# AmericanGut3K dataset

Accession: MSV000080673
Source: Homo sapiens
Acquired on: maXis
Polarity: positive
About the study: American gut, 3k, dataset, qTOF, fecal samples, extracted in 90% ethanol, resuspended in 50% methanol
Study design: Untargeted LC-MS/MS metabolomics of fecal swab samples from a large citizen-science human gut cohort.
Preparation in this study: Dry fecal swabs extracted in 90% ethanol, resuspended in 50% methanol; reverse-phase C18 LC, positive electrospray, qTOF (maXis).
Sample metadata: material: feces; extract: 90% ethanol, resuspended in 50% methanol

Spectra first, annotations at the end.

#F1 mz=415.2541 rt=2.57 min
415.254	100	C18H39O10+ (precursor)
133.086	91
89.059	67	C4H9O2+ from *CCOCCO
177.112	53
221.139	12
327.200	8	C14H31O8+ from *OCCOCCOCCOCCOCCOCCOCCO
371.231	7
134.090	7
265.163	6	C12H25O6+ from *CCOCCOCCOCCOCCOCCO
178.116	5
87.044	5	C4H7O2+
90.064	3
283.175	3	C12H27O7+ from *OCCOCCOCCOCCOCCOCCO
175.093	3
#F2 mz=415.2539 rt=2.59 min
133.086	100
415.253	99	C18H39O10+ (precursor)
89.060	80	C4H9O2+ from *CCOCCO
177.112	52
221.138	15	C10H21O5+ from *CCOCCOCCOCCOCCO
371.227	7	C16H35O9+
327.201	7	C14H31O8+ from *OCCOCCOCCOCCOCCOCCOCCO
134.089	6
265.164	5	C12H25O6+ from *CCOCCOCCOCCOCCOCCO
178.115	4
283.175	4	C12H27O7+ from *OCCOCCOCCOCCOCCOCCO
87.044	4	C4H7O2+
309.190	3	C14H29O7+ from *CCOCCOCCOCCOCCOCCOCCO
131.069	3	C6H11O3+
#F3 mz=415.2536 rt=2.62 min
133.086	100
415.254	97	C18H39O10+ (precursor)
89.060	84	C4H9O2+ from *CCOCCO
177.112	54
221.138	14	C10H21O5+ from *CCOCCOCCOCCOCCO
371.227	8	C16H35O9+
327.200	7	C14H31O8+ from *OCCOCCOCCOCCOCCOCCOCCO
265.164	5	C12H25O6+ from *CCOCCOCCOCCOCCOCCO
134.089	5
87.043	5	C4H7O2+
90.063	4
283.175	4	C12H27O7+ from *OCCOCCOCCOCCOCCOCCO
309.189	4	C14H29O7+ from *CCOCCOCCOCCOCCOCCOCCO
178.115	3
#F4 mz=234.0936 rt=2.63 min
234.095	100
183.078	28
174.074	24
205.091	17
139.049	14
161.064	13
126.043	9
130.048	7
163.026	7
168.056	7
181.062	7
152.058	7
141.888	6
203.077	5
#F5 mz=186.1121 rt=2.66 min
186.112	100	C9H16NO3+ (precursor)
126.091	45	C7H12NO+
140.106	13	C8H14NO+
83.086	6	C6H11+
138.093	4
143.998	3
128.937	3
163.108	3
83.051	3
167.111	3
181.951	3
115.975	3
163.010	3
168.091	2

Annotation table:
F1 (415.2541): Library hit: Nonaethylene glycol; C18H38O10; [M+H]+; OCCOCCOCCOCCOCCOCCOCCOCCOCCO.
F2 (415.2539): [M+H]+, C18H38O10, OCCOCCOCCOCCOCCOCCOCCOCCOCCO, Nonaethylene glycol [level 2]
F3 (415.2536): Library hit: Nonaethylene glycol; C18H38O10; [M+H]+; OCCOCCOCCOCCOCCOCCOCCOCCOCCO.
F4 (234.0936): Unknown.
F5 (186.1121): Likely formula C9H15NO3 ([M+H]+, ion C9H16NO3+).
Ranked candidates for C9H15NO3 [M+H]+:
methyl (2S)-2-(2-oxopyrrolidin-1-yl)butanoate, CCC(C(=O)OC)N1CCCC1=O 0.14
none of these 0.86
